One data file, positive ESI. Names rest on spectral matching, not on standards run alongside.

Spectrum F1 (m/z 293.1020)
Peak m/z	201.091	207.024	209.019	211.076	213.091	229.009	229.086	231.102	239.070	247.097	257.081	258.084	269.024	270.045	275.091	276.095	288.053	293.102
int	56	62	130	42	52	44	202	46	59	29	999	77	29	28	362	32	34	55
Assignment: Formula C15H16O6, ion [M+H]+. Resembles Altenuene (COc1cc(O)c2c(c1)C1=CC(O)C(O)CC1(C)OC2=O) but not peak for peak; possibly an isomer. Compound class: Organoheterocyclic compounds / Benzopyrans. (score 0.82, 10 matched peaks). Eluted at 1.5 min.
Assigned peaks: 213.091 C14H13O2+ (loss of CH4O4); 229.086 C14H13O3+ (loss of CH2O2 + H2O); 231.102 C14H15O3+ (loss of CH2O3); 239.070 C15H11O3+ (loss of 3 H2O); 247.097 C14H15O4+ (loss of CH2O2); 257.081 C15H13O4+ (loss of 2 H2O); 275.091 C15H15O5+ (loss of H2O); 293.102 C15H17O6+ (precursor)

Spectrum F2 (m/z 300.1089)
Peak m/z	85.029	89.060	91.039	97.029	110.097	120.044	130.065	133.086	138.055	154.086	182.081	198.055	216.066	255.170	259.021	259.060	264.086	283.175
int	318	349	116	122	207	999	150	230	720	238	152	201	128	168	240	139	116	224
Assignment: C13H18NO7+; most likely C13H17NO7 as [M+H]+. No structure assigned. Confidence 0.98. Eluted at 1.5 min.
Assigned peaks: 85.029 C4H5O2+; 89.060 C4H9O2+; 91.039 C3H7O3+; 97.029 C5H5O2+; 110.097 C7H12N+ (loss of C6H6O7); 120.044 C7H6NO+ (loss of C6H12O6); 130.065 C9H8N+ (loss of C4H10O7); 133.086 C6H13O3+ (loss of C7H5NO4); 138.055 C7H8NO2+ (loss of C6H10O5); 154.086 C8H12NO2+ (loss of C5H6O5); 182.081 C9H12NO3+ (loss of C4H6O4); 198.055 C12H8NO2+ (loss of CH10O5); 216.066 C12H10NO3+ (loss of CH8O4); 264.086 C13H14NO5+ (loss of 2 H2O)

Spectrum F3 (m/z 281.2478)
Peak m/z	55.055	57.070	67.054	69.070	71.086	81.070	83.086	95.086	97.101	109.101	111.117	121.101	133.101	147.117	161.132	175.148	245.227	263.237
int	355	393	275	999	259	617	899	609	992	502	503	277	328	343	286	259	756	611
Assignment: Composition C18H33O2+; not identified further. Class: Fatty Acyls. Confidence 1.00. Eluted at 1.5 min.
Assigned peaks: 55.055 C4H7+; 57.070 C4H9+; 67.054 C5H7+; 69.070 C5H9+; 71.086 C5H11+; 81.070 C6H9+; 83.086 C6H11+ (loss of C12H22O2); 95.086 C7H11+ (loss of C11H22O2); 97.101 C7H13+ (loss of C11H20O2); 109.101 C8H13+ (loss of C10H20O2); 111.117 C8H15+ (loss of C10H18O2); 133.101 C10H13+ (loss of C8H20O2); 147.117 C11H15+ (loss of C7H18O2); 245.227 C18H29+ (loss of 2 H2O); 263.237 C18H31O+ (loss of H2O)

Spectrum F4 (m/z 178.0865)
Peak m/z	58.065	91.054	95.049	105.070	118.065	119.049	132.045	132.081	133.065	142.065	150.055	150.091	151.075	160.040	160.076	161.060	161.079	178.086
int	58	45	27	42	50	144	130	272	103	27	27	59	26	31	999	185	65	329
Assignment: Composition C10H12NO2+; not identified further. Confidence 1.00. Eluted at 1.6 min.
Assigned peaks: 58.065 C3H8N+ (loss of C7H4O2); 91.054 C7H7+ (loss of C3H5NO2); 105.070 C8H9+ (loss of C2H3NO2); 118.065 C8H8N+ (loss of C2H4O2); 119.049 C8H7O+ (loss of C2H5NO); 132.045 C8H6NO+ (loss of C2H6O); 132.081 C9H10N+ (loss of CH2O2); 133.065 C9H9O+ (loss of CH3NO); 150.091 C9H12NO+ (loss of CO); 160.076 C10H10NO+ (loss of H2O); 161.060 C10H9O2+ (loss of NH3); 178.086 C10H12NO2+ (precursor)

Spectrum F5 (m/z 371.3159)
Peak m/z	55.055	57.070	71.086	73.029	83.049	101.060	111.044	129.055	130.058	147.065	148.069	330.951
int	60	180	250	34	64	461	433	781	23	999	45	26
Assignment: C22H42O4, seen as [M+H]+. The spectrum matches Di(2-ethylhexyl) adipate, CCCCC(CC)COC(=O)CCCCC(=O)OCC(CC)CCCC (MSI level 2). Class: Lipids and lipid-like molecules > Fatty Acyls. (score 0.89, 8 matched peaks). Eluted at 1.7 min.
Assigned peaks: 55.055 C4H7+; 57.070 C4H9+; 71.086 C5H11+; 101.060 C5H9O2+; 111.044 C6H7O2+; 129.055 C6H9O3+; 147.065 C6H11O4+

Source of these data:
Organism or sample type: Alternaria
MS platform: Q Exactive
Sample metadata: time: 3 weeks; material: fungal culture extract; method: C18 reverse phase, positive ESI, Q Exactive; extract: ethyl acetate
Study: Chemical and Genetic Fungal Diversity
Repository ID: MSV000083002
